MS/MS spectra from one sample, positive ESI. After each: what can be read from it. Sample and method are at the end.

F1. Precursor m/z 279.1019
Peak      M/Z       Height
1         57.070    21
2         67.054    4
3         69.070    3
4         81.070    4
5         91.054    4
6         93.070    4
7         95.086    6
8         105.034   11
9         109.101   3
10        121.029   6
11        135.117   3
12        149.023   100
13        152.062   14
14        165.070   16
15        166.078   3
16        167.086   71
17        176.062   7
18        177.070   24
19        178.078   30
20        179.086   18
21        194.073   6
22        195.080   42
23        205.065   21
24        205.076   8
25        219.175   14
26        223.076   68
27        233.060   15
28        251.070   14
Tentative composition C18H15O3+. RT = 1781 s

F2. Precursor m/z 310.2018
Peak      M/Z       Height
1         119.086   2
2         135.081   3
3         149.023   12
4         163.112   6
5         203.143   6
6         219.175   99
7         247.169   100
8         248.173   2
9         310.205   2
C17H28NO4+; most likely C17H24O4 as [M+NH4]+. No structure assigned. RT = 1804 s.
Possible structures for C17H24O4 [M+NH4]+ (probability): CC(C)(C)c1cc(COC=O)cc(C(C)(C)C)c1OC=O (in silico): 0.17; not listed: 0.83

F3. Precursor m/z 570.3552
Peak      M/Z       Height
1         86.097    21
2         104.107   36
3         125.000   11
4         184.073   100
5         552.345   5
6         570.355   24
Lipid: LPC 22:5 (C30H52NO7P, [M+H]+). The chain is known only by its carbons and double bonds. RT = 1847 s

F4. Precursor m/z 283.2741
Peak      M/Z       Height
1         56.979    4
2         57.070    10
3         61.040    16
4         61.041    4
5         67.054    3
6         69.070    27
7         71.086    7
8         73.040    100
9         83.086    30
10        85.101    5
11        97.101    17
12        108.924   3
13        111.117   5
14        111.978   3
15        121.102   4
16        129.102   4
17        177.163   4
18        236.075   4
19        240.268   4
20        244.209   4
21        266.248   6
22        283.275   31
C17H35N2O+; most likely C17H34N2O as [M+H]+. No structure assigned. RT = 1735 s.
Possible structures for C17H34N2O [M+H]+ (probability): [(Z)-hexadec-7-enyl]urea, CCCCCCCCC=CCCCCCCNC(N)=O: 0.31; not listed: 0.69

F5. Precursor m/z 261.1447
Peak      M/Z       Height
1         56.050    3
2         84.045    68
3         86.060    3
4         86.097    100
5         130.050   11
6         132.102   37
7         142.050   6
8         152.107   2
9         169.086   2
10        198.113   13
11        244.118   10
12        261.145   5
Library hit: gamma-Glutamylleucine; C11H20N2O5; [M+H]+; CC(C)CC(N=C(O)CCC(N)C(=O)O)C(=O)O. Stereochemistry is not determined. Compound class: Organic acids and derivatives > Carboxylic acids and derivatives. RT = 656 s

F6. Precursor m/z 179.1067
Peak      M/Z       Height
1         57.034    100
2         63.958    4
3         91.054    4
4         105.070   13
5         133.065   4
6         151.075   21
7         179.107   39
The ion is C11H15O2+. RT = 1730 s

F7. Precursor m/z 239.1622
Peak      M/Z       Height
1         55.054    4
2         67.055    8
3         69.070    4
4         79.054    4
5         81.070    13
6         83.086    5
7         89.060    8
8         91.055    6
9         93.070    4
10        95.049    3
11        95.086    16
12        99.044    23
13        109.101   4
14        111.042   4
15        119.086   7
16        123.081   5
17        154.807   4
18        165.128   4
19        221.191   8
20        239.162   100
C12H24NaO3+; most likely C12H24O3 as [M+Na]+. No structure assigned. Likely class: Fatty Acyls. RT = 1771 s.
Possible structures for C12H24O3 [M+Na]+ (probability): 12-Hydroxy lauric acid, O=C(O)CCCCCCCCCCCO: 0.05; 3-hydroxylauric acid, CCCCCCCCCC(O)CC(=O)O: 0.04; 2-hydroxyoctyl butanoate, CCCCCCC(O)COC(=O)CCC: 0.03; not listed: 0.88

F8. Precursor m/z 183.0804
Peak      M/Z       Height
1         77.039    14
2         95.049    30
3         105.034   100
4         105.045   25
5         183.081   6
The ion is C13H11O+. Likely class: Benzene and substituted derivatives. RT = 1746 s

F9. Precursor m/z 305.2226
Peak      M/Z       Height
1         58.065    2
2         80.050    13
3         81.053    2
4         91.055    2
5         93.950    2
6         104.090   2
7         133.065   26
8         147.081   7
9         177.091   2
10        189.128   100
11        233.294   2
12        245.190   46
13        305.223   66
The ion is C18H29N2O2+. RT = 1764 s

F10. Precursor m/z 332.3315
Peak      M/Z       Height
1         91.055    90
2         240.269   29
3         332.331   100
[M]+ of C23H42N: Benzyl-dimethyl-tetradecylammonium, CCCCCCCCCCCCCC[N+](C)(C)Cc1ccccc1, or an isomer much like it. Likely class: Benzene and substituted derivatives. RT = 1756 s.
Possible structures for C23H42N [M]+ (probability): Benzyl-dimethyl-tetradecylammonium, CCCCCCCCCCCCCC[N+](C)(C)Cc1ccccc1: 0.97; not listed: 0.03

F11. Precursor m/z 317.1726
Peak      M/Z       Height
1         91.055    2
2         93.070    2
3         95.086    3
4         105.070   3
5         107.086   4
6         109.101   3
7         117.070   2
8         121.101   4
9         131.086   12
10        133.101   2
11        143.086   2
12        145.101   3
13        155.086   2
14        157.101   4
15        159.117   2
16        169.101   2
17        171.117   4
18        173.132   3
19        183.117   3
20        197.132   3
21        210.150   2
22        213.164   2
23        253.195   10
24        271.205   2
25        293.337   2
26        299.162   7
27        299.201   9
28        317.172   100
The ion is C17H26NaO4+. This ion alone may not settle the call. RT = 1764 s

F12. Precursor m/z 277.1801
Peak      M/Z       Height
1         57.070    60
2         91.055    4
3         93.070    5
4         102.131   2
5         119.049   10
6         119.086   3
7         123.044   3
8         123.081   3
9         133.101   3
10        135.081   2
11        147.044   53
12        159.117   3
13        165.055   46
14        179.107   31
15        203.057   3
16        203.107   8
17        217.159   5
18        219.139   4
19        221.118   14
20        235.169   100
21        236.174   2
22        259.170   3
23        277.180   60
The ion is C17H25O3+. RT = 1792 s

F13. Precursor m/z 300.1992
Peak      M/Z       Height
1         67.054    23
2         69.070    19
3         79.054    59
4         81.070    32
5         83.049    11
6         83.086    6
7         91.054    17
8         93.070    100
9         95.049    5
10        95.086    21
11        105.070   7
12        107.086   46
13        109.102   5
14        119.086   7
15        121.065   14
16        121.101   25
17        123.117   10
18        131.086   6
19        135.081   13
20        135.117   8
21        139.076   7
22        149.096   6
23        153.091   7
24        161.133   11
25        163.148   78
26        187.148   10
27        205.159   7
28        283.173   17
The ion is C16H30NO2S+. RT = 1731 s

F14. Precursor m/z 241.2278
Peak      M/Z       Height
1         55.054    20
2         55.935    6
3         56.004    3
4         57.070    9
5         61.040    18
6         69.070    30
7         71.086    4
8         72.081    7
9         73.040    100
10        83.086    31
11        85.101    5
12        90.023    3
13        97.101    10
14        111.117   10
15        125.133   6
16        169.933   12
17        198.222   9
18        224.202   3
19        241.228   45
C14H29N2O+; most likely C14H28N2O as [M+H]+. No structure assigned. RT = 1676 s.
Possible structures for C14H28N2O [M+H]+ (probability): 4-undecylimidazolidin-2-one, CCCCCCCCCCCC1CNC(=O)N1: 0.08; 5,5-dipentyl-1,3-diazinan-2-one, CCCCCC1(CCCCC)CNC(=O)NC1: 0.07; 4,5,6-tri(propan-2-yl)-1,3-diazepan-2-one, CC(C)C1CNC(=O)NC(C(C)C)C1C(C)C: 0.04; CCCCCC1(CCCCC)CCNC(=O)N1 (in silico): 0.03; not listed: 0.78

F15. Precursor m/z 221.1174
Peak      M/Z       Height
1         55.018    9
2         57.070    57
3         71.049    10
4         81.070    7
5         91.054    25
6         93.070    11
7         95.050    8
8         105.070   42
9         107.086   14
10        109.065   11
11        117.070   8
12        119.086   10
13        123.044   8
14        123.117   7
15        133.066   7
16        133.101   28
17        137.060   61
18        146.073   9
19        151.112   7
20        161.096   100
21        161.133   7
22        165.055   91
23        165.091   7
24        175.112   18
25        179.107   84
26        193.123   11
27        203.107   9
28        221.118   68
The ion is C13H17O3+. RT = 1783 s

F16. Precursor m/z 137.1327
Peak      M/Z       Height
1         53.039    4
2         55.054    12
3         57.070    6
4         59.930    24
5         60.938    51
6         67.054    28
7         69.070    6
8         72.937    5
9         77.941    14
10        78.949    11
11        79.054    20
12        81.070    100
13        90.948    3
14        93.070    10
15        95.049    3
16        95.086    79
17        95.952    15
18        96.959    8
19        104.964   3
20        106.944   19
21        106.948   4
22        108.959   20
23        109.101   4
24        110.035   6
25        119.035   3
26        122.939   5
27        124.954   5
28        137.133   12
The ion is C10H17+. RT = 1244 s

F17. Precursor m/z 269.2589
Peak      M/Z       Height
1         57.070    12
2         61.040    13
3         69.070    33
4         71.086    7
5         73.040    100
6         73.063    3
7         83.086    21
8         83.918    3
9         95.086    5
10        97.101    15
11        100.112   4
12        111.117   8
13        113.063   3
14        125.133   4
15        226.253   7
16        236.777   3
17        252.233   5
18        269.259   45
C16H33N2O+; most likely C16H32N2O as [M+H]+. No structure assigned. RT = 1726 s

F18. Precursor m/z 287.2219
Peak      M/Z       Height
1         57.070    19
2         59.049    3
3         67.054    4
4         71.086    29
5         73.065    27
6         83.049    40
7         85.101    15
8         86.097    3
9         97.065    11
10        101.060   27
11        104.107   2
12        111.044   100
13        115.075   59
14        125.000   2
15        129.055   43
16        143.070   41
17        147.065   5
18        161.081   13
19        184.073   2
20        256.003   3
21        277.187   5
C16H31O4+; most likely C16H30O4 as [M+H]+. No structure assigned. Likely class: Fatty Acyls. RT = 1836 s.
Possible structures for C16H30O4 [M+H]+ (probability): 1-O-methyl 6-O-nonyl hexanedioate, CCCCCCCCCOC(=O)CCCCC(=O)OC: 0.33; 7-nonoxy-7-oxoheptanoic acid, CCCCCCCCCOC(=O)CCCCCC(=O)O: 0.18; not listed: 0.49

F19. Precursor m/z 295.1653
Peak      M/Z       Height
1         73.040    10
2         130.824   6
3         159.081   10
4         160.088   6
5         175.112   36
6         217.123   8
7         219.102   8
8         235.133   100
Ion C15H23N2O4+; neutral C15H22N2O4, RDBE 6; structure open. RT = 1708 s

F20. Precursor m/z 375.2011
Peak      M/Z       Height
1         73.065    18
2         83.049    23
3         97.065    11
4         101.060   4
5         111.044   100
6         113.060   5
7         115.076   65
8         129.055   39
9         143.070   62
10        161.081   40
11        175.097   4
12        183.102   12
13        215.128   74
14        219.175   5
C18H31O8+; most likely C18H30O8 as [M+H]+. No structure assigned. RT = 1744 s.
Possible structures for C18H30O8 [M+H]+ (probability): COC(=O)CCCCC(=O)OCCCCOC(=O)CCCCC(=O)OC: 0.16; not listed: 0.84

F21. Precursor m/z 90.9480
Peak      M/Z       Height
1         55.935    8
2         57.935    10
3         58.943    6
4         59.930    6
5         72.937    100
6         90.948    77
Unassigned. RT = 622 s

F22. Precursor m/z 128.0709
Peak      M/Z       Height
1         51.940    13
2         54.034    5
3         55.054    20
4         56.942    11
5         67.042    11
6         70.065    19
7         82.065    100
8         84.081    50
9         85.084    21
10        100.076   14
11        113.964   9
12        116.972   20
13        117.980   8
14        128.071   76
The ion is C6H10NO2+. RT = 737 s.
Possible structures for C6H9NO2 [M+H]+ (probability): 2,3,4,5-tetrahydropyridine-2-carboxylic acid, O=C(O)C1CCCC=N1: 0.14; not listed: 0.86

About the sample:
Organism: Mus musculus
MS platform: Orbitrap ID-X
Preparation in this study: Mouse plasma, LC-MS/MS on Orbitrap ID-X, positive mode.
Treatment: untreated control
Method: positive mode, Orbitrap ID-X
Material: plasma
Dataset: Snake Metabolomics bothrops Daboia
